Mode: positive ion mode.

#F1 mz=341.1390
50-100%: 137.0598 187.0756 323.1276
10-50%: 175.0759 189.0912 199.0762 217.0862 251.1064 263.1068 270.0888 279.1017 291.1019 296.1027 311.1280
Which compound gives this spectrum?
Ion formula C20H21O5+; adduct and structure open. RT = 158 s.
Fragment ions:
323.1276 = C20H19O4+
311.1280 = C19H19O4+
291.1019 = C19H15O3+
279.1017 = C18H15O3+
270.0888 = C16H14O4+•
263.1068 = C18H15O2+
251.1064 = C17H15O2+
217.0862 = C13H13O3+
199.0762 = C13H11O2+
189.0912 = C12H13O2+
187.0756 = C12H11O2+
175.0759 = C11H11O2+
137.0598 = C8H9O2+

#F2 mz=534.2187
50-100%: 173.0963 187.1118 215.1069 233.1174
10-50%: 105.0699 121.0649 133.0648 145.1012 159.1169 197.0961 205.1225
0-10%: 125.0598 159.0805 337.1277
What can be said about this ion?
Likely formula C23H32O13 ([M+NH4]+, ion C23H36NO13+). RT = 174 s.
Fragment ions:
337.1277 = C17H21O7+
233.1174 = C14H17O3+
215.1069 = C14H15O2+
205.1225 = C13H17O2+
197.0961 = C14H13O+
187.1118 = C13H15O+
173.0963 = C12H13O+
159.1169 = C12H15+
159.0805 = C11H11O+
145.1012 = C11H13+
133.0648 = C9H9O+
125.0598 = C7H9O2+
121.0649 = C8H9O+
105.0699 = C8H9+

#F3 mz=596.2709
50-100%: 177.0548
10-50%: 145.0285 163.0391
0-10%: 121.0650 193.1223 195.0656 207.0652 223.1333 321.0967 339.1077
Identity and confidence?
Likely formula C29H38O12 ([M+NH4]+, ion C29H42NO12+). RT = 176 s.
Fragment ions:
339.1077 = C16H19O8+
321.0967 = C16H17O7+
177.0548 = C10H9O3+
163.0391 = C9H7O3+
145.0285 = C9H5O2+

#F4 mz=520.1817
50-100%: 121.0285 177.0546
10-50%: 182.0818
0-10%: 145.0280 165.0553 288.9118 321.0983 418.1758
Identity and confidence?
Ion formula C25H30NO11+; adduct and structure open. Likely class: Cinnamic acids and derivatives. RT = 159 s.
Fragment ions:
321.0983 = C16H17O7+
182.0818 = C9H12NO3+
177.0546 = C10H9O3+
165.0553 = C9H9O3+
145.0280 = C9H5O2+
121.0285 = C7H5O2+

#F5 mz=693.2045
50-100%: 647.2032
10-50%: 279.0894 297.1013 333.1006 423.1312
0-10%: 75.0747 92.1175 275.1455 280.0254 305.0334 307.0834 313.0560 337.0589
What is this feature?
Unassigned. RT = 173 s

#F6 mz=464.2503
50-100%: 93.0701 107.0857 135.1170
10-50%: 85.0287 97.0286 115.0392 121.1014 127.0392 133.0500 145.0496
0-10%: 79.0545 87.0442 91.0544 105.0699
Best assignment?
C21H34O10, [M+NH4]+: CC1(C)C2CC=C(COC3OC(COC4OCC(O)(CO)C4O)C(O)C(O)C3O)C1C2 or an isomer (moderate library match). RT = 183 s.
Fragment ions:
145.0496 = C6H9O4+
135.1170 = C10H15+
133.0500 = C5H9O4+
127.0392 = C6H7O3+
115.0392 = C5H7O3+
107.0857 = C8H11+
105.0699 = C8H9+
97.0286 = C5H5O2+
93.0701 = C7H9+
91.0544 = C7H7+
87.0442 = C4H7O2+
85.0287 = C4H5O2+
79.0545 = C6H7+

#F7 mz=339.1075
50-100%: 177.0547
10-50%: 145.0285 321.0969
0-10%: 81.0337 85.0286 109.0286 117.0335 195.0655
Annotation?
Ion formula C16H19O8+; adduct and structure open. Likely class: Cinnamic acids and derivatives. RT = 174 s.
Fragment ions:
321.0969 = C16H17O7+
177.0547 = C10H9O3+
145.0285 = C9H5O2+
117.0335 = C8H5O+
81.0337 = C5H5O+

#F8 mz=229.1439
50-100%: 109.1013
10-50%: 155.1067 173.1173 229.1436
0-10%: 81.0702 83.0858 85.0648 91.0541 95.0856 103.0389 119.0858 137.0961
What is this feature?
Likely formula C12H20O4 ([M+H]+, ion C12H21O4+). RT = 166 s.
Fragment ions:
229.1436 = precursor
173.1173 = C9H17O3+
155.1067 = C9H15O2+
137.0961 = C9H13O+
119.0858 = C9H11+
109.1013 = C8H13+
95.0856 = C7H11+
91.0541 = C7H7+
83.0858 = C6H11+
81.0702 = C6H9+

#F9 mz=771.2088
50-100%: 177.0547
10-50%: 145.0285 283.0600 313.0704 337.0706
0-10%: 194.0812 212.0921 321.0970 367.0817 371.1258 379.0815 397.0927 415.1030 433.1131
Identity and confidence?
Unassigned. RT = 162 s

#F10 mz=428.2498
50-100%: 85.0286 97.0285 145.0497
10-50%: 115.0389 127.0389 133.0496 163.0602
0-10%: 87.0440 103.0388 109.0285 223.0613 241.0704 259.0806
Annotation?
Likely formula C18H34O10 ([M+NH4]+, ion C18H38NO10+). RT = 164 s.
Fragment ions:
163.0602 = C6H11O5+
145.0497 = C6H9O4+
133.0496 = C5H9O4+
127.0389 = C6H7O3+
115.0389 = C5H7O3+
109.0285 = C6H5O2+
97.0285 = C5H5O2+
85.0286 = C4H5O2+

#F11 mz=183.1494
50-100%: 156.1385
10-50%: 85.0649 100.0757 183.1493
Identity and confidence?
Likely formula C10H18N2O ([M+H]+, ion C10H19N2O+). RT = 171 s.
Fragment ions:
183.1493 = precursor
156.1385 = C9H18NO+
100.0757 = C5H10NO+
85.0649 = C5H9O+

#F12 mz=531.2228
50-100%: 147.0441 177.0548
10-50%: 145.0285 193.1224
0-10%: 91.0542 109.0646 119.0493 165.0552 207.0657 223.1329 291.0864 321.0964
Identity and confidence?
Best ion formula, uncertain: C28H35O10+. RT = 172 s.
Fragment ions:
291.0864 = C15H15O6+
193.1224 = C12H17O2+
177.0548 = C10H9O3+
147.0441 = C9H7O2+
145.0285 = C9H5O2+
119.0493 = C8H7O+
109.0646 = C7H9O+

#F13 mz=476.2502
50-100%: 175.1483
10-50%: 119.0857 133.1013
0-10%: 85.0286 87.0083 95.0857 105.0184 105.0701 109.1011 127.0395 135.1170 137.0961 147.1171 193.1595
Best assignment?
Likely formula C22H34O10 ([M+NH4]+, ion C22H38NO10+). RT = 169 s.
Ranked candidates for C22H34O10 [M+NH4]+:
CC1=CC(=O)CC(C)(C)C1CCC(C)OC1OC(COC(=O)CC(=O)O)C(O)C(O)C1O, p=26%
none of these, p=74%
Fragment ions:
193.1595 = C13H21O+
175.1483 = C13H19+
133.1013 = C10H13+
127.0395 = C6H7O3+
119.0857 = C9H11+
95.0857 = C7H11+
85.0286 = C4H5O2+

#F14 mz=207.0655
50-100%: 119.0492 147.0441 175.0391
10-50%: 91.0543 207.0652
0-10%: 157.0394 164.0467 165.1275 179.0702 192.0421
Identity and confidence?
Ion formula C11H11O4+; adduct and structure open. Likely class: Cinnamic acids and derivatives. RT = 169 s.
Fragment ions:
207.0652 = precursor
179.0702 = C10H11O3+
175.0391 = C10H7O3+
147.0441 = C9H7O2+
119.0492 = C8H7O+
91.0543 = C7H7+

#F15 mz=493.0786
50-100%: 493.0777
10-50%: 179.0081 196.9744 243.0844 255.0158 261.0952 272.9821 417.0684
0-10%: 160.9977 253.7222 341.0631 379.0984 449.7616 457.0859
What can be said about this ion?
Not annotated. RT = 180 s

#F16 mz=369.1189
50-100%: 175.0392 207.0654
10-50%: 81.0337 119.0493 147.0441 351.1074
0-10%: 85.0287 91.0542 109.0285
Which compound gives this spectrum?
Ion formula C17H21O9+; adduct and structure open. Likely class: Cinnamic acids and derivatives. RT = 164 s.
Fragment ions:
351.1074 = C17H19O8+
207.0654 = C11H11O4+
175.0392 = C10H7O3+
147.0441 = C9H7O2+
119.0493 = C8H7O+
109.0285 = C6H5O2+
91.0542 = C7H7+
85.0287 = C4H5O2+
81.0337 = C5H5O+

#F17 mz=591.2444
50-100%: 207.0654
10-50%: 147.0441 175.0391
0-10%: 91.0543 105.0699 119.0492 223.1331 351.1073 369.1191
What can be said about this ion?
Ion formula C30H39O12+; adduct and structure open. RT = 173 s.
Fragment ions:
351.1073 = C17H19O8+
223.1331 = C13H19O3+
207.0654 = C11H11O4+
175.0391 = C10H7O3+
147.0441 = C9H7O2+
119.0492 = C8H7O+

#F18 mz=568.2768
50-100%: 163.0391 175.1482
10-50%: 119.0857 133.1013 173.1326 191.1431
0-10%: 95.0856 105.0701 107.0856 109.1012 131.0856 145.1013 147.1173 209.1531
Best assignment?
Likely formula C28H38O11 ([M+NH4]+, ion C28H42NO11+). RT = 175 s.
Ranked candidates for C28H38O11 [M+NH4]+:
CC(C=CC1(O)C(C)CC(=O)CC1(C)C)OC1OC(COC(=O)C=Cc2ccc(O)c(O)c2)C(O)C(O)C1O, p=17%
none of these, p=83%
Fragment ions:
209.1531 = C13H21O2+
191.1431 = C13H19O+
175.1482 = C13H19+
173.1326 = C13H17+
163.0391 = C9H7O3+
147.1173 = C11H15+
145.1013 = C11H13+
133.1013 = C10H13+
131.0856 = C10H11+
119.0857 = C9H11+
109.1012 = C8H13+
107.0856 = C8H11+
105.0701 = C8H9+
95.0856 = C7H11+

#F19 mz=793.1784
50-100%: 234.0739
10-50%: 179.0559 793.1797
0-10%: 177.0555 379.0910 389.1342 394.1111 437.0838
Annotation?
Unassigned. RT = 162 s

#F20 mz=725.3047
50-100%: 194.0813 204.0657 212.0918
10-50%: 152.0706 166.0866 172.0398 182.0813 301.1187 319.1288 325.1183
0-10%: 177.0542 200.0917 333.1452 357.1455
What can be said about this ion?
No confident match or formula. RT = 161 s

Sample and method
Species: Cucumis melo (melon)
MS platform: Q Exactive
Treatment: Bacillus subtilis 3610 alone
Time: 5 days
Material: leaves
Dataset: bacterized leaves
